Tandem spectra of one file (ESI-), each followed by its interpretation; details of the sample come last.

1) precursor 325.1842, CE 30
59.0135:12[C2H3O2-] 97.0273:18 110.0948:5 142.9810:7[C5H3O3S- loss of C13H26] 183.0119:36[C8H7O3S- loss of C10H22] 219.1104:7 265.1471:8 325.1844:999[C18H29O3S- precursor]
Interpretation: Likely formula C18H30O3S ([M-H]-, ion C18H29O3S-). Likely class: Benzene and substituted derivatives. Estimated probability 0.92. Retention time: 15.8 min.
Structure candidates for C18H30O3S [M-H]-, most likely first: Dodecylbenzenesulfonic acid, CCCCCCCCCCCCc1ccc(S(=O)(=O)O)cc1: 0.30 | 4-dodecan-3-ylbenzenesulfonic acid, CCCCCCCCCC(CC)c1ccc(S(=O)(=O)O)cc1: 0.09 | 3-dodecylbenzenesulfonic acid, CCCCCCCCCCCCc1cccc(S(=O)(=O)O)c1: 0.06 | 2-dodecylbenzenesulfonic acid, CCCCCCCCCCCCc1ccccc1S(=O)(=O)O: 0.04 | 4-dodecan-4-ylbenzenesulfonic acid, CCCCCCCCC(CCC)c1ccc(S(=O)(=O)O)cc1: 0.03 | not listed: 0.48

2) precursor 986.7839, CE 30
97.0261:120 97.0327:217 168.0422:60[C4H11NO4P-] 227.2014:267[C14H27O2-] 255.2336:470[C16H31O2-] 281.2482:431[C18H33O2-] 283.2653:153[C18H35O2-] 309.2796:264[C20H37O2-] 337.3091:57[C22H41O2-] 395.3909:148[C26H51O2-] 421.4065:449[C28H53O2-] 422.4090:70 423.4208:486[C28H55O2-] 449.4359:999[C30H57O2-] 477.4706:161[C32H61O2-] 912.7457:602 948.3489:59 956.7526:67
Interpretation: Head-group and chain ions give phosphatidylcholine: PC 20:1_26:0, C54H106NO8P, [M+CH3COO]-. Double-bond positions are not determined. Retention time: 15.5 min.

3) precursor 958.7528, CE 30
168.0434:42[C4H11NO4P-] 255.2335:132[C16H31O2-] 281.2486:999[C18H33O2-] 309.2799:245[C20H37O2-] 367.3560:83[C24H47O2-] 393.3743:87[C26H49O2-] 395.3893:439[C26H51O2-] 421.4054:208[C28H53O2-] 884.7148:423
Interpretation: PC 18:1_26:0, C52H102NO8P, [M+CH3COO]-; phosphatidylcholine by its class-specific fragments. Double-bond positions are not determined. Retention time: 15.4 min.

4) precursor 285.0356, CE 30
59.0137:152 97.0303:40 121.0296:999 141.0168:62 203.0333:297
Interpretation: Not annotated. Retention time: 15.8 min.

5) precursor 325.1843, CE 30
59.0137:10[C2H3O2-] 66.9247:6 97.0285:25[C5H5O2-] 121.0299:10[C7H5O2-] 136.9037:6 183.0114:39[C8H7O3S- loss of C10H22] 282.9019:6 305.3148:6 325.1844:999[C18H29O3S- precursor]
Interpretation: Likely formula C18H30O3S ([M-H]-, ion C18H29O3S-). Likely class: Benzene and substituted derivatives. Estimated probability 0.94. Retention time: 15.4 min.
Structure candidates for C18H30O3S [M-H]-, most likely first: Dodecylbenzenesulfonic acid, CCCCCCCCCCCCc1ccc(S(=O)(=O)O)cc1: 0.30 | 4-dodecan-3-ylbenzenesulfonic acid, CCCCCCCCCC(CC)c1ccc(S(=O)(=O)O)cc1: 0.09 | 3-dodecylbenzenesulfonic acid, CCCCCCCCCCCCc1cccc(S(=O)(=O)O)c1: 0.06 | 2-dodecylbenzenesulfonic acid, CCCCCCCCCCCCc1ccccc1S(=O)(=O)O: 0.04 | 4-dodecan-4-ylbenzenesulfonic acid, CCCCCCCCC(CCC)c1ccc(S(=O)(=O)O)cc1: 0.03 | not listed: 0.48

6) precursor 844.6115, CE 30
59.0139:104[C2H3O2-] 65.0914:90 78.9592:109[O3P-] 97.0280:170 102.1308:98 152.9958:119[C3H6O5P-] 161.0723:82 281.2484:999[C18H33O2-] 367.3566:192[C24H47O2-] 490.9530:120 770.5756:131
Interpretation: PC 18:1_18:1, C44H84NO8P, [M+CH3COO]-; phosphatidylcholine by its class-specific fragments. Retention time: 15.5 min.

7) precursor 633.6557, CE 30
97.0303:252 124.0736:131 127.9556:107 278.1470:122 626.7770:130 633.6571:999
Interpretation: Not annotated. Retention time: 15.6 min.

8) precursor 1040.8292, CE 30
78.9590:48[O3P-] 97.0281:70 168.0430:46[C4H11NO4P-] 253.2173:462[C16H29O2-] 281.2488:999[C18H33O2-] 383.8083:41 391.9750:45 477.4682:654[C32H61O2-] 503.4837:71[C34H63O2-] 505.4991:260[C34H65O2-] 699.5036:55 966.7946:327
Interpretation: Likely formula C58H112NO8P ([M+CH3COO]-, ion C60H115NO10P-). Likely class: Glycerophospholipids. Estimated probability 0.93. Retention time: 15.9 min.

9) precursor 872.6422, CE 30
61.0138:159 78.9592:373[O3P-] 97.0295:254[C5H5O2-] 152.9956:390[C3H6O5P-] 179.0600:175[C9H9NO3-•] 190.8017:183 273.2275:210 281.2487:867[C18H33O2-] 293.1762:199[C17H25O4-] 367.3576:999[C24H47O2-] 503.3514:267[C27H52O6P-] 526.9045:198 549.8679:200 592.3226:206[C28H51NO10P-] 785.6133:253
Interpretation: Head-group and chain ions give phosphatidylserine: PS 18:1_24:0, C48H92NO10P, [M-H]-. Retention time: 15.6 min.

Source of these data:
Organism or sample type: Mus musculus
Mass spectrometer: Thermo Q Exactive Plus Orbitrap
Preparation in this study: Cell pellets extracted with methyl-tert-butyl ether in HCl/methanol with SPLASH lipid standards; organic phase dried. Reversed-phase C18 LC (Vanquish Horizon), Q Exactive Plus, positive and negative modes, ddMS2.
Material: Neuro2A cells
Method: negative ionization, reversed phase lipidomics
Strain: N2A Piezo1 knockout cell line
Time: 48 hours after transfection
Sample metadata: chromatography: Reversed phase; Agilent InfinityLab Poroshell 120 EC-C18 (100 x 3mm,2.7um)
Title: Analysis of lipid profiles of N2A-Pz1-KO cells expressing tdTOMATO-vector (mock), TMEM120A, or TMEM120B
